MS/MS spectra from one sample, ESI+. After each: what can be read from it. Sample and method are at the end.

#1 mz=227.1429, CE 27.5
INTENSE at m/z 143.0856 [C11H11+ loss of C5H8O], 157.1013 [C12H13+ loss of C4H6O], 171.1169 [C13H15+ loss of C3H4O], 199.1483 [C15H19+ loss of CO], 227.1432 [C16H19O+ precursor].
MODERATE at m/z 55.0551 [C4H7+ loss of C12H12O], 81.0706 [C6H9+ loss of C10H10O], 91.0548 [C7H7+ loss of C9H12O], 93.0705 [C7H9+ loss of C9H10O], 105.0703 [C8H9+ loss of C8H10O], 107.0859 [C8H11+ loss of C8H8O], 119.0859 [C9H11+ loss of C7H8O], 129.0700 [C10H9+ loss of C6H10O], 131.0858 [C10H11+ loss of C6H8O], 133.1014 [C10H13+ loss of C6H6O], 142.0778 [C11H10+•], 145.1012 [C11H13+ loss of C5H6O], 155.0856 [C12H11+ loss of C4H8O], 156.0935 [C12H12+•], 169.1014 [C13H13+ loss of C3H6O], 171.0806 [C12H11O+ loss of C4H8], 179.0855 [C14H11+ loss of C2H8O], 183.1169 [C14H15+ loss of C2H4O], 185.0963 [C13H13O+ loss of C3H6], 185.1326 [C14H17+ loss of C2H2O], 194.1091 [C15H14+•], 197.1327 [C15H17+ loss of CH2O], 209.1326 [C16H17+ loss of H2O].
Interpretation: The ion is C16H19O+.

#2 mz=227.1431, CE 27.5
INTENSE at m/z 143.0856 [C11H11+ loss of C5H8O], 227.1433 [C16H19O+ precursor].
MODERATE at m/z 69.0707 [C5H9+ loss of C11H10O], 91.0548 [C7H7+ loss of C9H12O], 97.0654, 105.0704 [C8H9+ loss of C8H10O], 128.0622 [C10H8+•], 129.0701 [C10H9+ loss of C6H10O], 131.0857 [C10H11+ loss of C6H8O], 142.0778 [C11H10+•], 155.0857 [C12H11+ loss of C4H8O], 157.1013 [C12H13+ loss of C4H6O], 167.0856 [C13H11+ loss of C3H8O], 169.1012 [C13H13+ loss of C3H6O], 171.0806 [C12H11O+ loss of C4H8], 171.1169 [C13H15+ loss of C3H4O], 179.0854 [C14H11+ loss of C2H8O], 181.1014 [C14H13+ loss of C2H6O], 183.1171 [C14H15+ loss of C2H4O], 185.0963 [C13H13O+ loss of C3H6], 185.1327 [C14H17+ loss of C2H2O], 194.1092 [C15H14+•], 198.1041, 199.1483 [C15H19+ loss of CO], 209.1326 [C16H17+ loss of H2O].
FAINT at m/z 55.0551, 81.0706 [C6H9+ loss of C10H10O], 212.1196.
Interpretation: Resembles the [M+H-H2O]+ spectrum of 8a-methyl-3,5-dimethylidene-dodecahydronaphtho[2,3-b]furan-2-one (C=C1C(=O)OC2CC3(C)CCCC(=C)C3CC12, m/z 215.1430); the precursor differs by +C. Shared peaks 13, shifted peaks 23. Ion formula C16H19O+. Treat the relationship as a lead only.

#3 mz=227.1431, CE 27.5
INTENSE at m/z 143.0857 [C11H11+ loss of C5H8O], 145.1013 [C11H13+ loss of C5H6O], 157.1014 [C12H13+ loss of C4H6O], 199.1483 [C15H19+ loss of CO], 227.1434 [C16H19O+ precursor].
MODERATE at m/z 55.0552 [C4H7+ loss of C12H12O], 79.0549 [C6H7+ loss of C10H12O], 81.0706 [C6H9+ loss of C10H10O], 91.0548 [C7H7+ loss of C9H12O], 93.0705 [C7H9+ loss of C9H10O], 95.0497 [C6H7O+ loss of C10H12], 105.0704 [C8H9+ loss of C8H10O], 117.0702 [C9H9+ loss of C7H10O], 119.0859 [C9H11+ loss of C7H8O], 128.0623 [C10H8+•], 129.0700 [C10H9+ loss of C6H10O], 131.0858 [C10H11+ loss of C6H8O], 142.0779 [C11H10+•], 155.0856 [C12H11+ loss of C4H8O], 167.0856 [C13H11+ loss of C3H8O], 168.0936 [C13H12+•], 169.1012 [C13H13+ loss of C3H6O], 171.0806 [C12H11O+ loss of C4H8], 171.1170 [C13H15+ loss of C3H4O], 183.1170 [C14H15+ loss of C2H4O], 185.0963 [C13H13O+ loss of C3H6], 185.1326 [C14H17+ loss of C2H2O], 209.1327 [C16H17+ loss of H2O].
Interpretation: The ion is C16H19O+.

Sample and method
Source given for the study: Biancaea decapetala
Instrument: Q Exactive
Data set: Reference metabolome of Biancaea decapetala, several tissues, redundant spectra removed
